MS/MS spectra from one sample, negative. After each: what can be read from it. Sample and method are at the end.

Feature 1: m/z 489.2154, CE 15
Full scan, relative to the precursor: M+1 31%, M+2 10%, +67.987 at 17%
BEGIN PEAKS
80.9659 | 0.152 (HO3S-);
102.9583 | 0.051;
196.8715 | 0.043;
249.0448 | 0.033;
292.0963 | 0.054;
313.2877 | 0.036;
367.1577 | 0.074;
421.2266 | 1.000;
421.8229 | 0.041;
421.9354 | 0.039;
422.2303 | 0.522;
423.2239 | 0.173;
423.2390 | 0.041 (C21H36NaO7- (loss of H2O2S));
462.2658 | 0.031
END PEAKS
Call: C21H38NaO9S-; most likely C20H38O7S as [M-H+HCOONa]-. No structure assigned. This ion alone may not settle the call. Estimated probability 0.91. RT 683 s.

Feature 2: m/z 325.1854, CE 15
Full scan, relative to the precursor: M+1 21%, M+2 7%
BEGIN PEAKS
98.9587 | 0.039;
99.9262 | 0.095;
100.9329 | 0.074;
107.0491 | 0.043 (C7H7O-);
119.0489 | 0.063 (C8H7O-);
170.0052 | 0.064;
183.0123 | 0.630 (C8H7O3S-);
184.0179 | 0.161;
197.0283 | 0.232 (C9H9O3S-);
198.0290 | 0.049;
198.0369 | 0.038;
225.0685 | 0.045;
249.0742 | 0.070;
325.1849 | 1.000 (precursor)
END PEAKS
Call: C18H29O3S-; most likely C18H30O3S as [M-H]-. No structure assigned. Estimated probability 0.99. RT 685 s.
Candidates for C18H30O3S [M-H]-, with the chance of each: Dodecylbenzenesulfonic acid, CCCCCCCCCCCCc1ccc(S(=O)(=O)O)cc1: 0.30; 4-dodecan-3-ylbenzenesulfonic acid, CCCCCCCCCC(CC)c1ccc(S(=O)(=O)O)cc1: 0.19; other: 0.51

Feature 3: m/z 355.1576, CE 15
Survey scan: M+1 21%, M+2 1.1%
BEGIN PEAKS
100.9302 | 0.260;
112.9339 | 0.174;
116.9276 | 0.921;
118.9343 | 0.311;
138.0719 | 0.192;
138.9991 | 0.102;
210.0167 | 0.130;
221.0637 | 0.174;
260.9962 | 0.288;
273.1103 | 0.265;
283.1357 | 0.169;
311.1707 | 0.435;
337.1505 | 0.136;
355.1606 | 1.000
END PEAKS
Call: No confident match or formula. RT 697 s.

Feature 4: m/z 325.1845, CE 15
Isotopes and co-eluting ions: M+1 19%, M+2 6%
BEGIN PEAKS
119.0511 | 0.084 (C8H7O-);
170.0054 | 0.031;
183.0116 | 0.844 (C8H7O3S-);
184.0164 | 0.102;
185.0086 | 0.062;
185.0163 | 0.017;
197.0278 | 0.040 (C9H9O3S-);
239.0755 | 0.019;
261.2209 | 0.017;
325.1843 | 1.000 (precursor)
END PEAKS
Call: C18H29O3S-; most likely C18H30O3S as [M-H]-. No structure assigned. Likely class: Benzene and substituted derivatives. Estimated probability 0.99. RT 722 s.
Candidates for C18H30O3S [M-H]-, with the chance of each: 4-dodecan-6-ylbenzenesulfonic acid, CCCCCCC(CCCCC)c1ccc(S(=O)(=O)O)cc1: 0.24; 4-dodecan-3-ylbenzenesulfonic acid, CCCCCCCCCC(CC)c1ccc(S(=O)(=O)O)cc1: 0.13; 4-dodecan-5-ylbenzenesulfonic acid, CCCCCCCC(CCCC)c1ccc(S(=O)(=O)O)cc1: 0.11; Dodecylbenzenesulfonic acid, CCCCCCCCCCCCc1ccc(S(=O)(=O)O)cc1: 0.05; 4-dodecan-4-ylbenzenesulfonic acid, CCCCCCCCC(CCC)c1ccc(S(=O)(=O)O)cc1: 0.04; other: 0.43

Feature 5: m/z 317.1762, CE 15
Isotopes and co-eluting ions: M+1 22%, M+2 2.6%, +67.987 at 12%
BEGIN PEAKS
111.0456 | 0.395 (C6H7O2-);
133.0660 | 0.335 (C9H9O-);
152.0464 | 0.541;
161.1018 | 0.216;
180.0427 | 0.324;
205.0490 | 0.788 (C11H9O4-);
205.0856 | 1.000 (C12H13O3-);
219.1018 | 0.205 (C13H15O3- (loss of C6H10O));
219.8044 | 0.239;
220.1109 | 0.462;
233.0818 | 0.611 (C13H13O4- (loss of C6H12));
242.1246 | 0.227;
248.1048 | 0.839;
317.1761 | 0.552 (precursor)
END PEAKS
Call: Best ion formula, uncertain: C19H25O4-. Estimated probability 0.80. RT 734 s.
Candidates for C19H26O4 [M-H]-, with the chance of each: Cohulupone, CC(C)=CCC1(CC=C(C)C)C(=O)C(=O)C(C(=O)C(C)C)C1=O: 0.29; CCC(=O)c1c(O)cc(O)c(CC=C(C)CCC=C(C)C)c1O: 0.08; other: 0.63

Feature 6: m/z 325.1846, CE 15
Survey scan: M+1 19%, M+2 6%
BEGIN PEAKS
119.0509 | 0.119 (C8H7O-);
120.0537 | 0.018;
183.0131 | 0.766 (C8H7O3S-);
184.0154 | 0.058;
185.0086 | 0.061;
225.0578 | 0.029;
325.1844 | 1.000 (precursor)
END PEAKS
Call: C18H29O3S-; most likely C18H30O3S as [M-H]-. No structure assigned. Estimated probability 0.99. RT 739 s.
Candidates for C18H30O3S [M-H]-, with the chance of each: 4-dodecan-6-ylbenzenesulfonic acid, CCCCCCC(CCCCC)c1ccc(S(=O)(=O)O)cc1: 0.24; 4-dodecan-3-ylbenzenesulfonic acid, CCCCCCCCCC(CC)c1ccc(S(=O)(=O)O)cc1: 0.13; 4-dodecan-5-ylbenzenesulfonic acid, CCCCCCCC(CCCC)c1ccc(S(=O)(=O)O)cc1: 0.11; Dodecylbenzenesulfonic acid, CCCCCCCCCCCCc1ccc(S(=O)(=O)O)cc1: 0.05; 4-dodecan-4-ylbenzenesulfonic acid, CCCCCCCCC(CCC)c1ccc(S(=O)(=O)O)cc1: 0.04; other: 0.43

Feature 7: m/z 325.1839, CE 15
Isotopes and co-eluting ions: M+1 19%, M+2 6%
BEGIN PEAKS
119.0499 | 0.121 (C8H7O-);
183.0118 | 1.000 (C8H7O3S-);
184.0166 | 0.098;
185.0042 | 0.028;
197.0263 | 0.030;
239.0744 | 0.045 (C12H15O3S- (loss of C6H14));
325.1834 | 0.878 (precursor)
END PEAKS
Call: C18H29O3S-; most likely C18H30O3S as [M-H]-. No structure assigned. Estimated probability 0.99. RT 747 s.
Candidates for C18H30O3S [M-H]-, with the chance of each: 4-dodecan-6-ylbenzenesulfonic acid, CCCCCCC(CCCCC)c1ccc(S(=O)(=O)O)cc1: 0.24; 4-dodecan-3-ylbenzenesulfonic acid, CCCCCCCCCC(CC)c1ccc(S(=O)(=O)O)cc1: 0.13; 4-dodecan-5-ylbenzenesulfonic acid, CCCCCCCC(CCCC)c1ccc(S(=O)(=O)O)cc1: 0.11; Dodecylbenzenesulfonic acid, CCCCCCCCCCCCc1ccc(S(=O)(=O)O)cc1: 0.05; 4-dodecan-4-ylbenzenesulfonic acid, CCCCCCCCC(CCC)c1ccc(S(=O)(=O)O)cc1: 0.04; other: 0.43

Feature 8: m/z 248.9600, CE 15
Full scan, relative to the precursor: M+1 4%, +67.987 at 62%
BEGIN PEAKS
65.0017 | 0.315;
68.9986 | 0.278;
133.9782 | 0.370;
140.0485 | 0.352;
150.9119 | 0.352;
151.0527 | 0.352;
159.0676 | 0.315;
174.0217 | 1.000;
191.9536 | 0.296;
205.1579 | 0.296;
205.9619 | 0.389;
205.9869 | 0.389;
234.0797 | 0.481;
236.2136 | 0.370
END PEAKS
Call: Not annotated. RT 752 s.

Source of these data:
Instrument: Waters SYNAPT G2-S
